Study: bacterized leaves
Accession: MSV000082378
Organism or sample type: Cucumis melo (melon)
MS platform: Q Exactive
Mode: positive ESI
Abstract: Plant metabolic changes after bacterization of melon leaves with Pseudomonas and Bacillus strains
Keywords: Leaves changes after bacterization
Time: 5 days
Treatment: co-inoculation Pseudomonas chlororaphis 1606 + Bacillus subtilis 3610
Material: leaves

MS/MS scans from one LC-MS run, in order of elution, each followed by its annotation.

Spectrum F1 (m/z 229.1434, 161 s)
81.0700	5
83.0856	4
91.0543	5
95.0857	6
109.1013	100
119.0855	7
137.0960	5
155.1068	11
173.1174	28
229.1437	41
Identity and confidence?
The ion is C12H21O4+. Confidence 1.00.
Peak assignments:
229.1437 precursor
173.1174 C9H17O3+ loss of C3H4O
155.1068 C9H15O2+ loss of C3H6O2
137.0960 C9H13O+ loss of C3H8O3
119.0855 C9H11+
109.1013 C8H13+
95.0857 C7H11+
91.0543 C7H7+
83.0856 C6H11+
81.0700 C6H9+

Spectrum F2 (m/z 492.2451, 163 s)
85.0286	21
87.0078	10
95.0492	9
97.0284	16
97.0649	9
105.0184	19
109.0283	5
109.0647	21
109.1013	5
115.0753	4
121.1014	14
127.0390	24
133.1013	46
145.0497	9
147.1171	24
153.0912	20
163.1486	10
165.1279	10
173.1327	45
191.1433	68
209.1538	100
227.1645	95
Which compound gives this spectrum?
C22H38NO11+; most likely C22H34O11 as [M+NH4]+. No structure assigned. Confidence 0.99.
Peak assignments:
227.1645 C13H23O3+
209.1538 C13H21O2+
191.1433 C13H19O+
173.1327 C13H17+
165.1279 C11H17O+
163.1486 C12H19+
153.0912 C9H13O2+
147.1171 C11H15+
145.0497 C6H9O4+
133.1013 C10H13+
127.0390 C6H7O3+
121.1014 C9H13+
115.0753 C6H11O2+
109.1013 C8H13+
109.0647 C7H9O+
109.0283 C6H5O2+
105.0184 C3H5O4+
97.0649 C6H9O+
97.0284 C5H5O2+
95.0492 C6H7O+
87.0078 C3H3O3+
85.0286 C4H5O2+

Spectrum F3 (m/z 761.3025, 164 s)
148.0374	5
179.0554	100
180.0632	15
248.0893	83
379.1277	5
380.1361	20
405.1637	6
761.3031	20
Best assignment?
No confident match or formula.

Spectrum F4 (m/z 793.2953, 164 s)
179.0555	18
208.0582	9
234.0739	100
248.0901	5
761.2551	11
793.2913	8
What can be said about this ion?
No confident match or formula.

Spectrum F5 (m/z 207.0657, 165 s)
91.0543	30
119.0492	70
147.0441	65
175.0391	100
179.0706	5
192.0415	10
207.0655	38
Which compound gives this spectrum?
The ion is C11H11O4+. Class: Cinnamic acids and derivatives. Confidence 1.00.
Peak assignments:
207.0655 precursor
179.0706 C10H11O3+ loss of CO
175.0391 C10H7O3+ loss of CH4O
147.0441 C9H7O2+ loss of C2H4O2
119.0492 C8H7O+ loss of C3H4O3
91.0543 C7H7+

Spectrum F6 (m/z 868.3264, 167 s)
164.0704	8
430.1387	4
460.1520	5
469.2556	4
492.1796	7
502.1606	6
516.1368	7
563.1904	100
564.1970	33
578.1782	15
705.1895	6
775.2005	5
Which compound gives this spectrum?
No confident match or formula.

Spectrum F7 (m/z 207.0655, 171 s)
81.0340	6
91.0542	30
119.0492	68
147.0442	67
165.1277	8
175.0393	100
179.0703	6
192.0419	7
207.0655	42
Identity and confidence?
The ion is C11H11O4+. Class: Cinnamic acids and derivatives. Confidence 1.00.
Peak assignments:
207.0655 precursor
179.0703 C10H11O3+ loss of CO
175.0393 C10H7O3+ loss of CH4O
147.0442 C9H7O2+ loss of C2H4O2
119.0492 C8H7O+ loss of C3H4O3
91.0542 C7H7+
81.0340 C5H5O+

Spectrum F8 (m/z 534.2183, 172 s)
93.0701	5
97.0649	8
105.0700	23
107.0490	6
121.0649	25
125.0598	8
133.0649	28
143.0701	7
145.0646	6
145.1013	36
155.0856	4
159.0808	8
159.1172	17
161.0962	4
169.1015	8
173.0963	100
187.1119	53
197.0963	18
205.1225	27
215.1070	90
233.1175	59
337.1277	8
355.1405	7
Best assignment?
C23H36NO13+; most likely C23H32O13 as [M+NH4]+. No structure assigned. Confidence 1.00.
Peak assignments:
355.1405 C17H23O8+
337.1277 C17H21O7+
233.1175 C14H17O3+
215.1070 C14H15O2+
205.1225 C13H17O2+
197.0963 C14H13O+
187.1119 C13H15O+
173.0963 C12H13O+
169.1015 C13H13+
161.0962 C11H13O+
159.1172 C12H15+
159.0808 C11H11O+
155.0856 C12H11+
145.1013 C11H13+
145.0646 C10H9O+
143.0701 C7H11O3+
133.0649 C9H9O+
125.0598 C7H9O2+
121.0649 C8H9O+
107.0490 C7H7O+
105.0700 C8H9+
97.0649 C6H9O+
93.0701 C7H9+

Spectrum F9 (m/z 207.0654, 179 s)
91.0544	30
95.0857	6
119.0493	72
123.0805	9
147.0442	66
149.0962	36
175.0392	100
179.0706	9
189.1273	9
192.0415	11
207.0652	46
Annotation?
The ion is C11H11O4+. Class: Cinnamic acids and derivatives. May be an in-source fragment. Confidence 1.00.
Peak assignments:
207.0652 precursor
192.0415 C10H8O4+•
179.0706 C10H11O3+ loss of CO
175.0392 C10H7O3+ loss of CH4O
147.0442 C9H7O2+ loss of C2H4O2
123.0805 C8H11O+ loss of C3O3
119.0493 C8H7O+ loss of C3H4O3
91.0544 C7H7+

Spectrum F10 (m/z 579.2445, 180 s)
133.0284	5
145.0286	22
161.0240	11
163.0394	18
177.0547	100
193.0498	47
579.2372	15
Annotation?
The ion is C29H39O12+. Confidence 0.96.
Peak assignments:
193.0498 C10H9O4+
177.0547 C10H9O3+
163.0394 C9H7O3+
161.0240 C9H5O3+
145.0286 C9H5O2+
133.0284 C8H5O2+

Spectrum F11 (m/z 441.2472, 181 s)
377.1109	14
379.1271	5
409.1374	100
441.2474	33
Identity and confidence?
Not annotated.

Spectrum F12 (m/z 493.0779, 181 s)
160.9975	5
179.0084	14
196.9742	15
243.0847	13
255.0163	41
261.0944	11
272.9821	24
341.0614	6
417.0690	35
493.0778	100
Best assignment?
Not annotated.

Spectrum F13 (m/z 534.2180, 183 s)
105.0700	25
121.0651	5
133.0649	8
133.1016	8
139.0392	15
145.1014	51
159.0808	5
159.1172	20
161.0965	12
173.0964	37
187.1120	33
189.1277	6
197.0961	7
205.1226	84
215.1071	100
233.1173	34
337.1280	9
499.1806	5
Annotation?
C23H36NO13+; most likely C23H32O13 as [M+NH4]+. No structure assigned. Confidence 0.97.
Peak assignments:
499.1806 C23H31O12+ loss of H2O + NH3
337.1280 C17H21O7+
233.1173 C14H17O3+
215.1071 C14H15O2+
205.1226 C13H17O2+
197.0961 C14H13O+
189.1277 C13H17O+
187.1120 C13H15O+
173.0964 C12H13O+
161.0965 C11H13O+
159.1172 C12H15+
159.0808 C11H11O+
145.1014 C11H13+
139.0392 C7H7O3+
133.1016 C10H13+
133.0649 C9H9O+
121.0651 C8H9O+
105.0700 C8H9+

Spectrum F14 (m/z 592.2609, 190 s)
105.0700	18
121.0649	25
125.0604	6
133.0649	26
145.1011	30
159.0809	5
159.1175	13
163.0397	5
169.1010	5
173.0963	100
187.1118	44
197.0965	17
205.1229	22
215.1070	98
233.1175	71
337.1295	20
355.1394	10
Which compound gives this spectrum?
The ion is C26H42NO14+. Confidence 0.95.
Peak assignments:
355.1394 C17H23O8+
337.1295 C17H21O7+
233.1175 C14H17O3+
215.1070 C14H15O2+
205.1229 C13H17O2+
197.0965 C14H13O+
187.1118 C13H15O+
173.0963 C12H13O+
169.1010 C13H13+
163.0397 C9H7O3+
159.1175 C12H15+
159.0809 C11H11O+
145.1011 C11H13+
133.0649 C9H9O+
125.0604 C7H9O2+
121.0649 C8H9O+
105.0700 C8H9+

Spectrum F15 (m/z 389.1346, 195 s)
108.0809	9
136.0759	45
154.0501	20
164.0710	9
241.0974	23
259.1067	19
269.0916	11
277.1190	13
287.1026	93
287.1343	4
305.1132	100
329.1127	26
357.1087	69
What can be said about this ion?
C19H21N2O7+; most likely C19H20N2O7 as [M+H]+. No structure assigned. Confidence 0.96.
Peak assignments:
357.1087 C18H17N2O6+ loss of CH4O
329.1127 C17H17N2O5+ loss of C2H4O2
305.1132 C15H17N2O5+ loss of C4H4O2
287.1026 C15H15N2O4+
277.1190 C14H17N2O4+
269.0916 C15H13N2O3+
241.0974 C14H13N2O2+
164.0710 C9H10NO2+
154.0501 C7H8NO3+
136.0759 C8H10NO+
108.0809 C7H10N+

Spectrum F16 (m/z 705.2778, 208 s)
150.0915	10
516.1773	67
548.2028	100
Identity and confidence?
Unknown.

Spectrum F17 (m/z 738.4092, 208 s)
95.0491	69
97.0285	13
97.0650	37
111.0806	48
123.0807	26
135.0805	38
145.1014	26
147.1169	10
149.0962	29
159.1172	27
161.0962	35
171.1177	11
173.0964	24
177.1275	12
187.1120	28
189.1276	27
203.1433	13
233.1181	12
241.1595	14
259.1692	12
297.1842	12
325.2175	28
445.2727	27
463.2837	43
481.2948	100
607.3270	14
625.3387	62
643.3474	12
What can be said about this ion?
Level 3: C38H56O13 | [M+NH4]+ | Cucurbitacin B 2-O-beta-D-glucoside or isomer | CC(=O)OC(C)(C)C=CC(=O)C(C)(O)C1C(O)CC2(C)C3CC=C4C(CC(OC5OC(CO)C(O)C(O)C5O)C(=O)C4(C)C)C3(C)C(=O)CC12C.
Peak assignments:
481.2948 C30H41O5+
325.2175 C22H29O2+
297.1842 C20H25O2+
241.1595 C17H21O+
203.1433 C14H19O+
189.1276 C13H17O+
187.1120 C13H15O+
177.1275 C12H17O+
171.1177 C13H15+
161.0962 C11H13O+
159.1172 C12H15+
149.0962 C10H13O+
147.1169 C11H15+
145.1014 C11H13+
135.0805 C9H11O+
123.0807 C8H11O+
111.0806 C7H11O+
97.0650 C6H9O+
95.0491 C6H7O+

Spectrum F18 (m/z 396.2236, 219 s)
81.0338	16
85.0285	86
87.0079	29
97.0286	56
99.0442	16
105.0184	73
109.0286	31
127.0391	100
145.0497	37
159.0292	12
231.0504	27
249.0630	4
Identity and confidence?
C17H34NO9+; most likely C17H30O9 as [M+NH4]+. No structure assigned. Class: Fatty Acyls. Confidence 1.00.
Peak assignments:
159.0292 C6H7O5+
145.0497 C6H9O4+
127.0391 C6H7O3+
109.0286 C6H5O2+
105.0184 C3H5O4+
99.0442 C5H7O2+
97.0286 C5H5O2+
87.0079 C3H3O3+
85.0285 C4H5O2+
81.0338 C5H5O+
Ranked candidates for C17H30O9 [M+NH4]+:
CCCCCCCCOC1OC(COC(=O)CC(=O)O)C(O)C(O)C1O (in silico) 0.17
none of these 0.83

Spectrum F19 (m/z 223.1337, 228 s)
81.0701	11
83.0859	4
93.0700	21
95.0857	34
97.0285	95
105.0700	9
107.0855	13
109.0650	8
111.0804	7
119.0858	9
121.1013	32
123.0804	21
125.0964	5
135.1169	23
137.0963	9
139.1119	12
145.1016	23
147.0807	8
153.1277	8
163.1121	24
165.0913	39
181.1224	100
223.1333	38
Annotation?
The ion is C13H19O3+. Confidence 0.99.
Peak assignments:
223.1333 precursor
181.1224 C11H17O2+ loss of C2H2O
165.0913 C10H13O2+ loss of C3H6O
163.1121 C11H15O+ loss of C2H4O2
153.1277 C10H17O+ loss of C3H2O2
147.0807 C10H11O+ loss of C3H8O2
145.1016 C11H13+ loss of C2H6O3
139.1119 C9H15O+ loss of C4H4O2
137.0963 C9H13O+ loss of C4H6O2
135.1169 C10H15+ loss of C3H4O3
125.0964 C8H13O+ loss of C5H6O2
123.0804 C8H11O+
121.1013 C9H13+
119.0858 C9H11+
111.0804 C7H11O+
109.0650 C7H9O+
107.0855 C8H11+
105.0700 C8H9+
97.0285 C5H5O2+
95.0857 C7H11+
93.0700 C7H9+
83.0859 C6H11+
81.0701 C6H9+

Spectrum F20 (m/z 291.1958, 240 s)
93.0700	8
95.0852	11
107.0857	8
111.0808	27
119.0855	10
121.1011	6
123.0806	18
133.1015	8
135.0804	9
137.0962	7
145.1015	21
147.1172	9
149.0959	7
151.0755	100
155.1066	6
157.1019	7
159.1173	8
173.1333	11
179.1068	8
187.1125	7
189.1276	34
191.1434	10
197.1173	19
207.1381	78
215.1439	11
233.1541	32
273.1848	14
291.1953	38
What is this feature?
The ion is C18H27O3+. Confidence 0.99.
Peak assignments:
291.1953 precursor
273.1848 C18H25O2+ loss of H2O
233.1541 C15H21O2+ loss of C3H6O
215.1439 C15H19O+ loss of C3H8O2
207.1381 C13H19O2+ loss of C5H8O
197.1173 C11H17O3+ loss of C7H10
191.1434 C13H19O+
189.1276 C13H17O+
187.1125 C13H15O+
179.1068 C11H15O2+
173.1333 C13H17+
159.1173 C12H15+
157.1019 C12H13+
155.1066 C9H15O2+
151.0755 C9H11O2+
149.0959 C10H13O+
147.1172 C11H15+
145.1015 C11H13+
137.0962 C9H13O+
135.0804 C9H11O+
133.1015 C10H13+
123.0806 C8H11O+
121.1011 C9H13+
119.0855 C9H11+
111.0808 C7H11O+
107.0857 C8H11+
95.0852 C7H11+
93.0700 C7H9+

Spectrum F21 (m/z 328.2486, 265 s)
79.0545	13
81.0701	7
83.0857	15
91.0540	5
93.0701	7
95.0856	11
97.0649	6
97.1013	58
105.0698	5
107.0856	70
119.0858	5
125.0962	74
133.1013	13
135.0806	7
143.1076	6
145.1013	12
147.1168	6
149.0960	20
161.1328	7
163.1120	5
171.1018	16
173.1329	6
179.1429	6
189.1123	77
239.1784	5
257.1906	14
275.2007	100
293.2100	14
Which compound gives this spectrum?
C18H34NO4+; most likely C18H30O4 as [M+NH4]+. No structure assigned. Confidence 0.96.
Peak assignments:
275.2007 C18H27O2+ loss of 2 H2O + NH3
257.1906 C18H25O+ loss of H9NO3
189.1123 C9H17O4+
179.1429 C12H19O+
173.1329 C13H17+
171.1018 C9H15O3+
163.1120 C11H15O+
161.1328 C12H17+
149.0960 C10H13O+
147.1168 C11H15+
145.1013 C11H13+
143.1076 C8H15O2+
135.0806 C9H11O+
133.1013 C10H13+
125.0962 C8H13O+
119.0858 C9H11+
107.0856 C8H11+
105.0698 C8H9+
97.1013 C7H13+
97.0649 C6H9O+
95.0856 C7H11+
93.0701 C7H9+
91.0540 C7H7+
83.0857 C6H11+
81.0701 C6H9+
79.0545 C6H7+

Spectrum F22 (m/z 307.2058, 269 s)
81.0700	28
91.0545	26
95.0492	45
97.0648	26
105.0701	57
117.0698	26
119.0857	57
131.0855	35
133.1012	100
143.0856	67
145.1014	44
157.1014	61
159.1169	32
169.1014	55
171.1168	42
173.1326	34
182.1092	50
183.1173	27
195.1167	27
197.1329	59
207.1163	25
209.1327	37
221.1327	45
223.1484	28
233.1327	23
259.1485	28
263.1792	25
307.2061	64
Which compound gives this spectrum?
Tentative composition C22H27O+. Confidence 0.81.
Peak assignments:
307.2061 precursor
263.1792 C20H23+ loss of C2H4O
259.1485 C20H19+ loss of C2H8O
233.1327 C18H17+ loss of C4H10O
223.1484 C17H19+ loss of C5H8O
221.1327 C17H17+ loss of C5H10O
209.1327 C16H17+ loss of C6H10O
207.1163 C16H15+
197.1329 C15H17+
195.1167 C15H15+
183.1173 C14H15+
182.1092 C14H14+•
173.1326 C13H17+
171.1168 C13H15+
169.1014 C13H13+
159.1169 C12H15+
157.1014 C12H13+
145.1014 C11H13+
143.0856 C11H11+
133.1012 C10H13+
131.0855 C10H11+
119.0857 C9H11+
117.0698 C9H9+
105.0701 C8H9+
97.0648 C6H9O+
95.0492 C6H7O+
91.0545 C7H7+
81.0700 C6H9+
